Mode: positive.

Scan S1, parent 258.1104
strong (>30%): 104.1067 [C5H14NO+]
medium (5-30%): 60.0808 [C3H10N+] 86.0968 [C5H12N+] 124.9992 [C2H6O4P+] 166.0618 [C5H13NO3P+ loss of C3H8O3] 258.1078 [C8H21NO6P+ precursor]
weak (<5%): 164.8704 184.0744
Result: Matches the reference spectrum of Glycero-3-phosphocholine. Formula C8H20NO6P, ion [M+H]+, structure C[N+](C)(C)CCOP(=O)([O-])OCC(O)CO. (Lipids and lipid-like molecules > Glycerophospholipids). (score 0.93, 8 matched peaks).

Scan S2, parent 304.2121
strong (>30%): 85.0285 [C4H5O2+]
medium (5-30%): 60.0811 [C3H10N+] 97.1010 [C7H13+] 125.0957 [C8H13O+] 145.0495 [C6H9O4+] 304.2117 [C15H30NO5+ precursor]
weak (<5%): 83.0856 103.0385 144.1011 [C7H14NO2+] 227.1276
Result: [M+H]+ of CAR 8:0;O, C15H29NO5 (rule-based lipid annotation).

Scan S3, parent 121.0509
strong (>30%): 94.0399 [C4H4N3+ loss of HCN] 121.0508 [C5H5N4+ precursor]
medium (5-30%): 52.0185 [C3H2N+ loss of C2H3N3] 67.0294 [C3H3N2+ loss of C2H2N2]
weak (<5%): 40.0186 [C2H2N+ loss of C3H3N3] 43.0295 60.9865 77.0380 78.0420 91.0542 104.0581
Result: Putatively Purine (C5H4N4, [M+H]+): c1ncc2nc[nH]c2n1. Belongs to Organoheterocyclic compounds / Imidazopyrimidines. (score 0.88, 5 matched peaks).

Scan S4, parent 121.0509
strong (>30%): 94.0400 [C4H4N3+ loss of HCN] 121.0506 [C5H5N4+ precursor]
medium (5-30%): 67.0297 [C3H3N2+ loss of C2H2N2]
weak (<5%): 43.0298 44.9917 52.0186 [C3H2N+ loss of C2H3N3] 60.9864 65.0392 77.0388 78.0400 79.9424 92.9001 104.0574
Result: Neutral formula C5H4N4 ([M+H]+); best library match Purine, SMILES c1ncc2nc[nH]c2n1. Belongs to Organoheterocyclic compounds > Imidazopyrimidines. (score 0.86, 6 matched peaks).

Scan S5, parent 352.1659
strong (>30%): 120.0809 [C8H10N+ phenylalanine immonium] 188.0706 [C11H10NO2+ (*C(Cc1c[nH]c2ccccc12)C(=O)O)]
medium (5-30%): 175.0859 [C10H11N2O+] 205.0969 [C11H13N2O2+ (*NC(Cc1c[nH]c2ccccc12)C(=O)O)]
weak (<5%): 146.0597 [C9H8NO+] 159.0912 [C10H11N2+ tryptophan immonium]
Result: H-phe-trp-oh, C20H21N3O3, [M+H]+, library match (level 2). SMILES NC(Cc1ccccc1)C(=O)NC(Cc1c[nH]c2ccccc12)C(=O)O. Belongs to Organic acids and derivatives > Carboxylic acids and derivatives.

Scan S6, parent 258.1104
strong (>30%): 104.1070 [C5H14NO+]
medium (5-30%): 60.0812 [C3H10N+] 86.0965 [C5H12N+] 125.0004 [C2H6O4P+] 166.0628 [C5H13NO3P+ loss of C3H8O3] 184.0735 [C5H15NO4P+ loss of C3H6O2]
weak (<5%): 135.8698
Result: Glycero-3-phosphocholine, C8H20NO6P, [M+H]+, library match (level 2). SMILES C(COP(=O)([O-])OCC(O)CO)[N+](C)(C)C. Class: Lipids and lipid-like molecules > Glycerophospholipids. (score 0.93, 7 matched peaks).

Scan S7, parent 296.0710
strong (>30%): 108.0444 [C6H6NO+] 134.0600 [C8H8NO+ (*c1ccc(NC(C)=O)cc1)] 198.0218 [C8H8NO3S+ (*S(=O)(=O)c1ccc(NC(C)=O)cc1)]
medium (5-30%): 93.0336 [C6H5O+] 93.0577 [C6H7N+•] 99.0555 [C4H7N2O+ (*Nc1cc(C)on1)] 136.0753 [C8H10NO+ (*c1ccc(NC(C)=O)cc1)] 146.0712 [C8H8N3+] 150.0551 [C8H8NO2+] 156.0109 [C6H6NO2S+] 160.0868 [C9H10N3+] 188.0820 [C10H10N3O+] 194.0381 [C8H8N3OS+] 296.0690 [C12H14N3O4S+ precursor]
Result: Putatively Acetyl-sulfamethoxazole (C12H13N3O4S, [M+H]+): c1cc(NC(C)=O)ccc1S(=O)(=O)Nc1cc(C)on1. Class: Benzenoids > Benzene and substituted derivatives.

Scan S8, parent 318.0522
strong (>30%): 44.0491 [C2H6N+] 81.0698 [C6H9+] 125.0577 130.0638 132.0819 143.0805 [C6H11N2O2+] 144.0788 [C8H11NNa+] 159.0912 [C10H11N2+] 170.0593 186.0626 [C8H9N3NaO+] 258.0735 [C12H13NNaO4+ loss of N2S] 318.0520 [C12H13N3NaO4S+ precursor]
medium (5-30%): 70.0661 274.2334
Result: Best structure, with high confidence: Acetyl-sulfamethoxazole, CC(=O)Nc1ccc(S(=O)(=O)Nc2cc(C)on2)cc1 (C12H13N3O4S, [M+Na]+). Class: Benzene and substituted derivatives. Another ion of the same compound would help confirm this.

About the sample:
Sample origin: Homo sapiens
Mass spectrometer: 6545 Q-TOF LC/MS
Study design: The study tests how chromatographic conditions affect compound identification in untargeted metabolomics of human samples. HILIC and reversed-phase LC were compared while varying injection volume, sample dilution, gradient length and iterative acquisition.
This injection: dose: 10 uL injection
Title: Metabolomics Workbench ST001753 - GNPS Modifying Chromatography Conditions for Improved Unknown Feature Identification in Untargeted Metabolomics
